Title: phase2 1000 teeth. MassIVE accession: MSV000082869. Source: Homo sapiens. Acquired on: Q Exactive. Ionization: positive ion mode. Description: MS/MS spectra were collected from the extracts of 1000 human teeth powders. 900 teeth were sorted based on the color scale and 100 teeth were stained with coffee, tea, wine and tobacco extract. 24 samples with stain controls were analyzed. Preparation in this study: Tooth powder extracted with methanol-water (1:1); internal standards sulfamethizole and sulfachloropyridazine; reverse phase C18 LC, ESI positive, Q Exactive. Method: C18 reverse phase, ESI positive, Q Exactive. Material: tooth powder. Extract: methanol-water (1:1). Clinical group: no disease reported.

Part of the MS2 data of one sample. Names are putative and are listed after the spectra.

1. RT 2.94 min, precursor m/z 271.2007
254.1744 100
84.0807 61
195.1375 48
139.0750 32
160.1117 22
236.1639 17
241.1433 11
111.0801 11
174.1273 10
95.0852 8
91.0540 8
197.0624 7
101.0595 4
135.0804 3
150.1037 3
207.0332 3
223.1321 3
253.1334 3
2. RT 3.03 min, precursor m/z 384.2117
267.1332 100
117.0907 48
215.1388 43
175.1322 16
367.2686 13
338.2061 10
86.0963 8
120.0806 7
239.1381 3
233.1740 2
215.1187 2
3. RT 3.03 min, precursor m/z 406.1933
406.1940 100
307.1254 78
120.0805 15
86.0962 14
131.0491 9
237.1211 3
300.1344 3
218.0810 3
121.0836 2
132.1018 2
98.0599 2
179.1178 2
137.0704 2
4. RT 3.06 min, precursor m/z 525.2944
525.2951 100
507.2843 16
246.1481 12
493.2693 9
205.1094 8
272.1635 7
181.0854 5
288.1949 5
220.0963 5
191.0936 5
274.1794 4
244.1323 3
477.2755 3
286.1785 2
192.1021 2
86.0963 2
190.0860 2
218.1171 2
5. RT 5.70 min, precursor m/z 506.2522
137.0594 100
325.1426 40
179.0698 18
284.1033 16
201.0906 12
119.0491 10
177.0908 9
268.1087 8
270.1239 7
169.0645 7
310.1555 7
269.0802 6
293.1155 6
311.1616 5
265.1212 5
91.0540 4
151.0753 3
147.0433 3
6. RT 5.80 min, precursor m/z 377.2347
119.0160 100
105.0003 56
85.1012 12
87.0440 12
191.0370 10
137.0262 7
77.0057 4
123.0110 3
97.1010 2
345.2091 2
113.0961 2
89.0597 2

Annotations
1 (271.2007): Composition C14H27N2O3+; not identified further.
Peaks:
m/z 254.1744 C14H24NO3+ loss of NH3
m/z 236.1639 C14H22NO2+ loss of H2O + NH3
m/z 195.1375 C12H19O2+ loss of C2H8N2O
m/z 174.1273 C12H16N+ loss of C2H11NO3
m/z 160.1117 C11H14N+
m/z 139.0750 C8H11O2+
m/z 111.0801 C7H11O+
m/z 95.0852 C7H11+
m/z 91.0540 C7H7+
m/z 84.0807 C5H10N+
2 (384.2117): C18H30N3O6+; most likely C18H29N3O6 as [M+H]+. No structure assigned.
Peaks:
m/z 338.2061 C17H28N3O4+ loss of CH2O2
m/z 267.1332 C13H19N2O4+
m/z 215.1388 C10H19N2O3+
m/z 175.1322 C9H19O3+
m/z 120.0806 C8H10N+
m/z 117.0907 C6H13O2+
m/z 86.0963 C5H12N+
3 (406.1933): C18H29N3NaO6+; most likely C18H29N3O6 as [M+Na]+. No structure assigned. Another ion of the same compound would help confirm this.
Peaks:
m/z 406.1940 precursor
m/z 307.1254 C13H20N2NaO5+ loss of C5H9NO
m/z 131.0491 C9H7O+
m/z 120.0805 C8H10N+
m/z 86.0962 C5H12N+
4 (525.2944): C30H41N2O6+; most likely C30H40N2O6 as [M+H]+. No structure assigned.
Peaks:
m/z 525.2951 precursor
m/z 507.2843 C30H39N2O5+ loss of H2O
m/z 493.2693 C29H37N2O5+ loss of CH4O
m/z 477.2755 C29H37N2O4+ loss of CH4O2
m/z 288.1949 C18H26NO2+
m/z 286.1785 C18H24NO2+
m/z 274.1794 C17H24NO2+
m/z 272.1635 C17H22NO2+
m/z 246.1481 C15H20NO2+
m/z 244.1323 C15H18NO2+
m/z 220.0963 C12H14NO3+
m/z 218.1171 C13H16NO2+
m/z 205.1094 C12H15NO2+•
m/z 192.1021 C11H14NO2+
m/z 191.0936 C11H13NO2+•
m/z 190.0860 C11H12NO2+
m/z 181.0854 C10H13O3+
m/z 86.0963 C5H12N+
5 (506.2522): C30H36NO6+; most likely C30H32O6 as [M+NH4]+. No structure assigned.
Peaks:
m/z 325.1426 C20H21O4+
m/z 293.1155 C19H17O3+
m/z 284.1033 C17H16O4+•
m/z 269.0802 C16H13O4+
m/z 265.1212 C18H17O2+
m/z 201.0906 C13H13O2+
m/z 179.0698 C10H11O3+
m/z 177.0908 C11H13O2+
m/z 169.0645 C12H9O+
m/z 137.0594 C8H9O2+
m/z 119.0491 C8H7O+
m/z 91.0540 C7H7+
Possible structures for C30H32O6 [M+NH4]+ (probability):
C=CCc1ccc(OCC2c3cc(CC=C)cc(OC)c3OC2c2ccc(O)c(OC)c2)c(OC)c1 (15%)
something else (85%)
6 (377.2347): C19H37O5S+; most likely C19H36O5S as [M+H]+. No structure assigned. Class: Carboxylic acids and derivatives.
Peaks:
m/z 191.0370 C7H11O4S+
m/z 137.0262 C4H9O3S+
m/z 119.0160 C4H7O2S+
m/z 105.0003 C3H5O2S+
m/z 87.0440 C4H7O2+
m/z 85.1012 C6H13+
m/z 77.0057 C2H5OS+
